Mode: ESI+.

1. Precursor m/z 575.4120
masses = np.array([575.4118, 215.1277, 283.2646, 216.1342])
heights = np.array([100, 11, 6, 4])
ann = ["C29H60NaO9+ precursor", "", "C18H35O2+", ""]
Likely formula C29H60O9 ([M+Na]+, ion C29H60NaO9+). Class: Organooxygen compounds. Another ion of the same compound would help confirm this. Observed at 8.8 min.

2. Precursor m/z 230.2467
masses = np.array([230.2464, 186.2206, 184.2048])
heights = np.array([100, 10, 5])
ann = ["C14H32NO+ precursor", "C12H28N+ (C2H4O lost)", "C12H26N+ (C2H6O lost)"]
The ion is C14H32NO+. Observed at 5.7 min.

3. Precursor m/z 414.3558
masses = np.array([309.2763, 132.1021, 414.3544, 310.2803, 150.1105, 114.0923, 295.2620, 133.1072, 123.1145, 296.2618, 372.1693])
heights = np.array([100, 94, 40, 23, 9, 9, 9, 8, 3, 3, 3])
ann = ["C20H37O2+", "C6H14NO2+", "C24H48NO4+ precursor", "", "C6H16NO3+", "C6H12NO+", "C19H35O2+", "", "", "", ""]
The ion is C24H48NO4+. Class: Fatty Acyls. Observed at 8.3 min.

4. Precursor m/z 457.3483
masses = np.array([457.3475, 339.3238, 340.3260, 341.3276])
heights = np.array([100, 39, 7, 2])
ann = ["C24H50NaO6+ precursor", "C22H43O2+", "", ""]
Likely formula C24H50O6 ([M+Na]+, ion C24H50NaO6+). Class: Organooxygen compounds. Another ion of the same compound would help confirm this. Observed at 9.7 min.

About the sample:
Species named by the depositors: Homo sapiens
Instrument: maXis
Health: no asthma
Material: child mattress dust
Project: Mattress Dust
